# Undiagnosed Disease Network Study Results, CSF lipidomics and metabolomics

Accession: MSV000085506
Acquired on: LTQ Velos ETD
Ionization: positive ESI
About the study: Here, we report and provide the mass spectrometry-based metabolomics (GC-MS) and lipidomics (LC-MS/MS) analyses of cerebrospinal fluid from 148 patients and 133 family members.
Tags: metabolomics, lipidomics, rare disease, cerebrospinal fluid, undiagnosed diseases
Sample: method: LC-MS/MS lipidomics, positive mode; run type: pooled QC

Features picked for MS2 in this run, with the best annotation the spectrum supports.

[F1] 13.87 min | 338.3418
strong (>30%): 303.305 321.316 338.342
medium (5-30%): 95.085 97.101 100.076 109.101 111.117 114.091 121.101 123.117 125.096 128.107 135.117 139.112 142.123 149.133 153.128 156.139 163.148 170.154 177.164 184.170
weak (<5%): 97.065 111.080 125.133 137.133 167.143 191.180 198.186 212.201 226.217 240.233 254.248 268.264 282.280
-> Lipid FA 22:1 amide (C22H43NO, [M+H]+), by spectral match. Double-bond position and branching are not determined. (fatty acid amide).
Annotated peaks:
97.101 = C7H13+
109.101 = C8H13+
111.117 = C8H15+
114.091 = C6H12NO+
121.101 = C9H13+
123.117 = C9H15+
125.133 = C9H17+
128.107 = C7H14NO+
135.117 = C10H15+
137.133 = C10H17+
139.112 = C9H15O+ (C13H29N lost)
142.123 = C8H16NO+ (C14H28 lost)
149.133 = C11H17+ (C11H27NO lost)
153.128 = C10H17O+ (C12H27N lost)
156.139 = C9H18NO+ (C13H26 lost)
163.148 = C12H19+ (C10H25NO lost)
167.143 = C11H19O+ (C11H25N lost)
170.154 = C10H20NO+ (C12H24 lost)
177.164 = C13H21+ (C9H23NO lost)
184.170 = C11H22NO+ (C11H22 lost)
198.186 = C12H24NO+ (C10H20 lost)
212.201 = C13H26NO+ (C9H18 lost)
226.217 = C14H28NO+ (C8H16 lost)
240.233 = C15H30NO+ (C7H14 lost)
254.248 = C16H32NO+ (C6H12 lost)
268.264 = C17H34NO+ (C5H10 lost)
282.280 = C18H36NO+ (C4H8 lost)
303.305 = C22H39+ (H2O + NH3 lost)
321.316 = C22H41O+ (NH3 lost)
338.342 = C22H44NO+ (precursor)

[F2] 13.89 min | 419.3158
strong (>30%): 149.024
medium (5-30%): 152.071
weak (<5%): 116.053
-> Ion C26H43O4+, likely [M+H]+ of C26H42O4; structure open. Likely class: Benzene and substituted derivatives. (p = 0.93).
Annotated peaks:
149.024 = C8H5O3+
Ranked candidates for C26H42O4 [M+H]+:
Diisononyl phthalate, CC(C)CCCCCCOC(=O)c1ccccc1C(=O)OCCCCCCC(C)C, p=30%
CCCCC(C)COC(=O)c1ccccc1C(=O)OCCC(C)CC(C)CCCC, p=7%
Dinonyl phthalate, CCCCCCCCCOC(=O)c1ccccc1C(=O)OCCCCCCCCC, p=5%
2-O-butan-2-yl 1-O-tetradecyl benzene-1,2-dicarboxylate, CCCCCCCCCCCCCCOC(=O)c1ccccc1C(=O)OC(C)CC, p=4%
Octyl decyl phthalate, CCCCCCCCCCOC(=O)c1ccccc1C(=O)OCCCCCCCC, p=4%
none of these, p=50%

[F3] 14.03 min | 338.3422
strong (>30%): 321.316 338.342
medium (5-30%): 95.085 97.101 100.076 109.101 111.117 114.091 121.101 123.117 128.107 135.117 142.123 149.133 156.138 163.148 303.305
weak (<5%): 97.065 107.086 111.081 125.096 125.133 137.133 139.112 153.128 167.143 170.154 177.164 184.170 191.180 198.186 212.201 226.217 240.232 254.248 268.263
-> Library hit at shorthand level: FA 22:1 amide | C22H43NO | [M+H]+. Compound class: fatty acid amide.
Annotated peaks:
97.101 = C7H13+
109.101 = C8H13+
111.117 = C8H15+
114.091 = C6H12NO+
121.101 = C9H13+
123.117 = C9H15+
125.133 = C9H17+
128.107 = C7H14NO+
135.117 = C10H15+
137.133 = C10H17+
139.112 = C9H15O+ (C13H29N lost)
142.123 = C8H16NO+ (C14H28 lost)
149.133 = C11H17+ (C11H27NO lost)
153.128 = C10H17O+ (C12H27N lost)
156.138 = C9H18NO+ (C13H26 lost)
163.148 = C12H19+ (C10H25NO lost)
167.143 = C11H19O+ (C11H25N lost)
170.154 = C10H20NO+ (C12H24 lost)
177.164 = C13H21+ (C9H23NO lost)
184.170 = C11H22NO+ (C11H22 lost)
198.186 = C12H24NO+ (C10H20 lost)
212.201 = C13H26NO+ (C9H18 lost)
226.217 = C14H28NO+ (C8H16 lost)
240.232 = C15H30NO+ (C7H14 lost)
254.248 = C16H32NO+ (C6H12 lost)
268.263 = C17H34NO+ (C5H10 lost)
303.305 = C22H39+ (H2O + NH3 lost)
321.316 = C22H41O+ (NH3 lost)
338.342 = C22H44NO+ (precursor)

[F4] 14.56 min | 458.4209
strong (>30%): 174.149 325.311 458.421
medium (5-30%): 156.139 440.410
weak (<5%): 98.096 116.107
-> Ion C27H56NO4+, likely [M+H]+ of C27H55NO4; structure open. Likely class: Fatty Acyls. (p = 0.94).
Annotated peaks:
156.139 = C9H18NO+
174.149 = C9H20NO2+
325.311 = C21H41O2+ (C6H15NO2 lost)
440.410 = C27H54NO3+ (H2O lost)
458.421 = C27H56NO4+ (precursor)
Ranked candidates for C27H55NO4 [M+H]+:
CCCCCCCCCCCCCCCCCC(=O)OC(C)CN(CC(C)O)CC(C)O (in silico), p=10%
none of these, p=90%

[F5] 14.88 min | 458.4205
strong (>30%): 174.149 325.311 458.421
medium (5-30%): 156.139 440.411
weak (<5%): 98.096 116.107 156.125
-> Ion C27H56NO4+, likely [M+H]+ of C27H55NO4; structure open. (p = 0.94).
Annotated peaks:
156.139 = C9H18NO+
174.149 = C9H20NO2+
325.311 = C21H41O2+ (C6H15NO2 lost)
440.411 = C27H54NO3+ (H2O lost)
458.421 = C27H56NO4+ (precursor)
Ranked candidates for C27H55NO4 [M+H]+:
CCCCCCCCCCCCCCCCCC(=O)OC(C)CN(CC(C)O)CC(C)O (in silico), p=10%
none of these, p=90%

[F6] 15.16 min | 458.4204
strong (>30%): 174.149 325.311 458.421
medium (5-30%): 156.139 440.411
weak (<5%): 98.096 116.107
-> Ion formula C27H56NO4+; adduct and structure open. Likely class: Fatty Acyls. (p = 0.99).
Annotated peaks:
156.139 = C9H18NO+
174.149 = C9H20NO2+
325.311 = C21H41O2+ (C6H15NO2 lost)
440.411 = C27H54NO3+ (H2O lost)
458.421 = C27H56NO4+ (precursor)

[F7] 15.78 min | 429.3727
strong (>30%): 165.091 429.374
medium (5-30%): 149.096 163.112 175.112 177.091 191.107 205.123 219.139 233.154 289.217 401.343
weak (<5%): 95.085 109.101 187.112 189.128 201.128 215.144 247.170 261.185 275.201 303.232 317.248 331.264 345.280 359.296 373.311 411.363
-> Ion formula C29H49O2+; adduct and structure open. Likely class: Prenol lipids. (p = 0.98).
Annotated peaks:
149.096 = C10H13O+
163.112 = C11H15O+
165.091 = C10H13O2+
175.112 = C12H15O+
177.091 = C11H13O2+
191.107 = C12H15O2+
205.123 = C13H17O2+
219.139 = C14H19O2+
233.154 = C15H21O2+ (C14H28 lost)
289.217 = C19H29O2+ (C10H20 lost)
303.232 = C20H31O2+ (C9H18 lost)
401.343 = C27H45O2+ (C2H4 lost)
411.363 = C29H47O+ (H2O lost)
429.374 = C29H49O2+ (precursor)

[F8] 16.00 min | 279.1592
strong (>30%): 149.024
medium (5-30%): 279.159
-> Ion C16H23O4+, likely [M+H]+ of C16H22O4; structure open. Likely class: Benzene and substituted derivatives. (p = 0.96).
Annotated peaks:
149.024 = C8H5O3+ (C8H18O lost)
279.159 = C16H23O4+ (precursor)
Ranked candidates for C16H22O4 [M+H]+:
Dibutyl phthalate, CCCCOC(=O)c1ccccc1C(=O)OCCCC, p=35%
Diisobutyl phthalate, CC(C)COC(=O)c1ccccc1C(=O)OCC(C)C, p=7%
Octyl hydrogen phthalate, CCCCCCCCOC(=O)c1ccccc1C(=O)O, p=6%
none of these, p=52%

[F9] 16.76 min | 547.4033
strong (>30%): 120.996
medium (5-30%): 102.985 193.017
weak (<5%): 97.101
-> Tentative composition C30H59O6S+. (p = 0.88).
Annotated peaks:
102.985 = C3H3O2S+
120.996 = C3H5O3S+
193.017 = C6H9O5S+

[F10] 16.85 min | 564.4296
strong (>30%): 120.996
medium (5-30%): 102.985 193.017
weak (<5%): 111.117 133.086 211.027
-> Ion formula C30H62NO6S+; adduct and structure open. (p = 0.92).
Annotated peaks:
102.985 = C3H3O2S+
120.996 = C3H5O3S+
193.017 = C6H9O5S+

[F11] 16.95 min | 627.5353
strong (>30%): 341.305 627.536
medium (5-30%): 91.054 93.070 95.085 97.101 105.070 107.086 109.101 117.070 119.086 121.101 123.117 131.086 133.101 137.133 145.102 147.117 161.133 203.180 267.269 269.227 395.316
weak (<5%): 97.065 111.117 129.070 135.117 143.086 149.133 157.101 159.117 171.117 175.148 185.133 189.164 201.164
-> Ion formula C41H71O4+; adduct and structure open. Likely class: Glycerolipids. (p = 0.96).
Annotated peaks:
91.054 = C7H7+
93.070 = C7H9+
95.085 = C7H11+
97.101 = C7H13+
105.070 = C8H9+
107.086 = C8H11+
109.101 = C8H13+
111.117 = C8H15+
117.070 = C9H9+
119.086 = C9H11+
121.101 = C9H13+
123.117 = C9H15+
131.086 = C10H11+
133.101 = C10H13+
135.117 = C10H15+
137.133 = C10H17+
145.102 = C11H13+
147.117 = C11H15+
157.101 = C12H13+
161.133 = C12H17+
171.117 = C13H15+
175.148 = C13H19+
203.180 = C15H23+
267.269 = C18H35O+
269.227 = C20H29+
341.305 = C21H41O3+
395.316 = C24H43O4+
627.536 = C41H71O4+ (precursor)

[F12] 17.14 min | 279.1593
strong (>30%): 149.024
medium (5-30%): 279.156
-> Ion C16H23O4+, likely [M+H]+ of C16H22O4; structure open. Likely class: Benzene and substituted derivatives. (p = 0.96).
Annotated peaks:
149.024 = C8H5O3+ (C8H18O lost)
279.156 = C16H23O4+ (precursor)
Ranked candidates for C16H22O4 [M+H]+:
Dibutyl phthalate, CCCCOC(=O)c1ccccc1C(=O)OCCCC, p=35%
Octyl hydrogen phthalate, CCCCCCCCOC(=O)c1ccccc1C(=O)O, p=7%
Diisobutyl phthalate, CC(C)COC(=O)c1ccccc1C(=O)OCC(C)C, p=7%
none of these, p=51%

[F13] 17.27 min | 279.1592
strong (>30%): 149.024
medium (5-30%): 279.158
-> Ion C16H23O4+, likely [M+H]+ of C16H22O4; structure open. Likely class: Benzene and substituted derivatives. (p = 0.93).
Annotated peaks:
149.024 = C8H5O3+ (C8H18O lost)
279.158 = C16H23O4+ (precursor)
Ranked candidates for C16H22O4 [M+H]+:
Dibutyl phthalate, CCCCOC(=O)c1ccccc1C(=O)OCCCC, p=35%
Octyl hydrogen phthalate, CCCCCCCCOC(=O)c1ccccc1C(=O)O, p=7%
Diisobutyl phthalate, CC(C)COC(=O)c1ccccc1C(=O)OCC(C)C, p=7%
none of these, p=51%

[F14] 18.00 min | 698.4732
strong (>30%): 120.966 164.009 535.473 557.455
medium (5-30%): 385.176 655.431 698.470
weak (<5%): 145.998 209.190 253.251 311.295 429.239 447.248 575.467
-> Ion C36H70NNaO8P+, likely [M+Na]+ of C36H70NO8P; structure open. (p = 0.99).
Annotated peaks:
145.998 = C2H6NNaO3P+
164.009 = C2H8NNaO4P+
385.176 = C17H31NaO6P+
535.473 = C34H63O4+ (C2H7NNaO4P lost)
557.455 = C34H62NaO4+ (C2H8NO4P lost)
655.431 = C34H65NaO8P+ (C2H5N lost)
698.470 = C36H70NNaO8P+ (precursor)

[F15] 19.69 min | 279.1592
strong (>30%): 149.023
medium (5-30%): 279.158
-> Ion C16H23O4+, likely [M+H]+ of C16H22O4; structure open. (p = 0.93).
Annotated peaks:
149.023 = C8H5O3+ (C8H18O lost)
279.158 = C16H23O4+ (precursor)
Ranked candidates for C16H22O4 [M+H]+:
Dibutyl phthalate, CCCCOC(=O)c1ccccc1C(=O)OCCCC, p=35%
Diisobutyl phthalate, CC(C)COC(=O)c1ccccc1C(=O)OCC(C)C, p=7%
Octyl hydrogen phthalate, CCCCCCCCOC(=O)c1ccccc1C(=O)O, p=7%
none of these, p=51%

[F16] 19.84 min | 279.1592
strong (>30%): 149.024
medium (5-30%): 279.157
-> Ion C16H23O4+, likely [M+H]+ of C16H22O4; structure open. Likely class: Benzene and substituted derivatives. (p = 0.95).
Annotated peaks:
149.024 = C8H5O3+ (C8H18O lost)
279.157 = C16H23O4+ (precursor)
Ranked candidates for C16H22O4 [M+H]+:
Dibutyl phthalate, CCCCOC(=O)c1ccccc1C(=O)OCCCC, p=35%
Diisobutyl phthalate, CC(C)COC(=O)c1ccccc1C(=O)OCC(C)C, p=6%
Octyl hydrogen phthalate, CCCCCCCCOC(=O)c1ccccc1C(=O)O, p=6%
none of these, p=53%

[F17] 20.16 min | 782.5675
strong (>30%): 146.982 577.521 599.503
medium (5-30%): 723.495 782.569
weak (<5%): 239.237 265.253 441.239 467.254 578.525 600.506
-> Lipid PC 34:1 (C42H82NO8P, [M+Na]+); chains and positions are not fixed. (p = 0.97).
Annotated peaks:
146.982 = C2H5NaO4P+
467.254 = C23H41NaO6P+
577.521 = C37H69O4+
723.495 = C39H73NaO8P+ (C3H9N lost)
782.569 = C42H82NNaO8P+ (precursor)

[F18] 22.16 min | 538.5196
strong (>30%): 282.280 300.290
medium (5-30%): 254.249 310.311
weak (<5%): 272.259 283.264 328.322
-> Ion C34H68NO3+, likely [M+H]+ of C34H67NO3; structure open. Likely class: Fatty Acyls. (p = 0.98).
Annotated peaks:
254.249 = C16H32NO+
282.280 = C18H36NO+
283.264 = C18H35O2+
300.290 = C18H38NO2+
310.311 = C20H40NO+
Ranked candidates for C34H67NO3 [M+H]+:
2-(hexadecanoylamino)ethyl hexadecanoate, CCCCCCCCCCCCCCCC(=O)NCCOC(=O)CCCCCCCCCCCCCCC, p=25%
N-hexadecanoyl-N-(2-hydroxyethyl)hexadecanamide, CCCCCCCCCCCCCCCC(=O)N(CCO)C(=O)CCCCCCCCCCCCCCC, p=6%
none of these, p=69%
